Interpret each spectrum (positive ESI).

{"id": "S1", "charge_state": "1+", "selected_ion_mz": 171.0653, "x": [79.0544,81.0701,83.0493,83.0857,85.0649,86.0966,87.0441,88.9527,93.0700,95.0492,97.0286,97.0649,98.0965,99.0441,107.0492,107.0856,109.0649,111.0442,111.0805,115.0390,125.0598,125.0961,126.0913,129.0548,135.0441,135.0805,139.0397,139.0755,143.0705,143.1180,148.0184,153.0547,153.0910,153.1026,157.0497,171.0655], "y": [21,16,29,8,3,3,3,4,16,16,4,77,3,3,16,13,16,80,31,4,100,15,5,3,16,10,6,4,8,3,4,56,17,17,7,25], "ion": ["C6H7+ loss of C2H4O4","C6H9+ loss of C2H2O4","C5H7O+ loss of C3H4O3","C6H11+ loss of C2O4","","","","","C7H9+ loss of CH2O4","C6H7O+ loss of C2H4O3","C5H5O2+ loss of C3H6O2","C6H9O+ loss of C2H2O3","","","C7H7O+ loss of CH2O2 + H2O","","C7H9O+ loss of CH2O3","C6H7O2+ loss of C2H4O2","","","C7H9O2+ loss of CH2O2","","","","C8H7O2+ loss of 2 H2O","","C7H7O3+ loss of CH4O","","C7H11O3+ loss of CO","","","C8H9O3+ loss of H2O","","","C7H9O4+ loss of CH2","C8H11O4+ precursor"]}
The ion is C8H11O4+. Estimated probability 1.00. RT = 2.3 min

{"id": "S2", "charge_state": "1+", "selected_ion_mz": 248.1130, "x": [81.0701,83.0495,85.0286,93.0700,95.0492,95.0855,97.0649,99.0441,107.0492,109.0650,111.0440,113.0600,121.0649,123.0804,125.0597,127.0753,139.0754,141.0910,149.0599,149.0965,151.0755,153.0548,155.0702,161.0123,167.0704,169.0861,171.0652,177.0547,177.0907,185.0810,195.0654,195.1015,213.0759,213.1116,230.1183,231.0866], "y": [3,4,3,6,4,4,5,15,4,6,7,4,37,8,12,3,14,7,18,3,14,41,4,4,97,7,5,5,3,23,94,10,100,7,3,57], "ion": ["","C5H7O+","","C7H9+","C6H7O+","C7H11+","C6H9O+","C5H7O2+","","C7H9O+","C6H7O2+","","C8H9O+","","C7H9O2+","","C8H11O2+","C8H13O2+","C9H9O2+ loss of CH9NO4","","C9H11O2+ loss of CH7NO4","C8H9O3+ loss of C2H9NO3","","","C9H11O3+ loss of CH7NO3","C9H13O3+ loss of CH5NO3","C8H11O4+ loss of C2H7NO2","C10H9O3+ loss of H9NO3","","C9H13O4+ loss of CH5NO2","C10H11O4+ loss of 2 H2O + NH3","","C10H13O5+ loss of H2O + NH3","","","C10H15O6+ loss of NH3"]}
Ion C10H18NO6+, likely [M+NH4]+ of C10H14O6; structure open. Estimated probability 0.99. RT = 2.5 min

{"id": "S3", "charge_state": "1+", "selected_ion_mz": 183.0653, "x": [79.0545,81.0701,83.0494,84.0446,85.0286,91.0543,93.0700,95.0492,95.0856,97.0649,99.0441,105.0700,109.0649,109.1013,113.0598,113.9638,119.0857,121.0648,122.0679,123.0442,123.0805,125.0598,131.9743,137.0599,137.0963,139.0331,141.0548,141.9588,147.0804,155.0705,159.9693,165.0548,165.0909,165.1028,166.0498,183.0652], "y": [16,47,12,15,32,20,36,74,91,19,28,15,62,46,14,82,53,12,12,52,100,24,46,91,63,16,15,15,22,28,25,33,60,28,11,56], "ion": ["C6H7+","C6H9+","C5H7O+","","C4H5O2+ loss of C5H6O2","C7H7+ loss of C2H4O4","C7H9+ loss of C2H2O4","C6H7O+ loss of C3H4O3","C7H11+ loss of C2O4","C6H9O+ loss of C3H2O3","C5H7O2+ loss of C4H4O2","C8H9+ loss of CH2O4","C7H9O+ loss of C2H2O3","","C6H9O2+ loss of C3H2O2","","","C8H9O+ loss of CH2O3","","C7H7O2+ loss of C2H4O2","","C7H9O2+ loss of C2H2O2","","C8H9O2+ loss of CH2O2","","","C7H9O3+ loss of C2H2O","","","C8H11O3+ loss of CO","","C9H9O3+ loss of H2O","","","","C9H11O4+ precursor"]}
The ion is C9H11O4+. Estimated probability 1.00. RT = 2.3 min

{"id": "S4", "charge_state": "1+", "selected_ion_mz": 215.0918, "x": [79.0545,81.0701,83.0494,91.0543,93.0700,95.0492,95.0856,97.0286,97.0648,99.0441,105.0700,107.0856,109.0649,111.0441,113.0597,123.0440,123.0805,125.0597,127.0390,127.0754,133.0649,133.1012,135.0805,137.0598,139.0393,141.0547,151.0755,155.0343,155.0703,169.0495,169.0862,179.0704,179.1064,197.0812,197.1175,215.0912], "y": [12,32,15,11,17,53,28,14,16,30,29,22,66,37,22,11,35,12,16,14,16,20,13,50,16,57,100,14,65,14,62,58,17,52,13,47], "ion": ["C6H7+","C6H9+","C5H7O+","C7H7+","C7H9+","C6H7O+","C7H11+","C5H5O2+","C6H9O+","C5H7O2+","C8H9+","C8H11+","C7H9O+","C6H7O2+","C6H9O2+","C7H7O2+ loss of C3H8O3","","C7H9O2+ loss of C3H6O3","C6H7O3+ loss of C4H8O2","C7H11O2+ loss of C3H4O3","C9H9O+ loss of CH6O4","","","C8H9O2+ loss of C2H6O3","C7H7O3+ loss of C3H8O2","C7H9O3+ loss of C3H6O2","C9H11O2+ loss of CH2O2 + H2O","C7H7O4+ loss of C3H8O","C8H11O3+ loss of C2H4O2","C8H9O4+ loss of C2H6O","C9H13O3+ loss of CH2O2","C10H11O3+ loss of 2 H2O","","C10H13O4+ loss of H2O","","C10H15O5+ precursor"]}
Ion C10H15O5+, likely [M+H]+ of C10H14O5; structure open. Estimated probability 0.90. RT = 2.3 min

{"id": "S5", "charge_state": "1+", "selected_ion_mz": 210.1126, "x": [80.0497,86.0965,87.0442,89.0601,91.0542,97.0763,105.0699,107.0490,110.0601,118.0654,121.0648,123.0804,133.0649,134.0970,136.0756,137.0599,146.0598,149.0599,150.0913,151.0391,151.0754,152.1075,163.0755,164.0687,164.1071,165.0550,169.0863,175.0756,178.0863,178.1227,180.1023,187.0270,192.0640,192.1015,192.1383,210.1127], "y": [8,3,100,3,2,3,3,2,3,3,3,2,12,3,4,25,4,5,8,2,2,3,19,3,7,3,3,14,15,7,2,2,5,22,14,91], "ion": ["C5H6N+","","C4H7O2+","","","","","","","","","","C9H9O+ loss of C2H7NO2","","","C8H9O2+ loss of C3H7NO","C9H8NO+ loss of C2H8O2","C9H9O2+ loss of C2H7NO","C9H12NO+ loss of C2H4O2","","","","C10H11O2+ loss of CH5NO","","C10H14NO+ loss of CH2O2","","","C11H11O2+ loss of H2O + NH3","C10H12NO2+ loss of CH4O","","","","","C11H14NO2+ loss of H2O","","C11H16NO3+ precursor"]}
The ion is C11H16NO3+. Estimated probability 1.00. RT = 2.4 min

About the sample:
Source given for the study: environmental samples
MS platform: Q Exactive
This injection: material: aerosol filter extract
Dataset: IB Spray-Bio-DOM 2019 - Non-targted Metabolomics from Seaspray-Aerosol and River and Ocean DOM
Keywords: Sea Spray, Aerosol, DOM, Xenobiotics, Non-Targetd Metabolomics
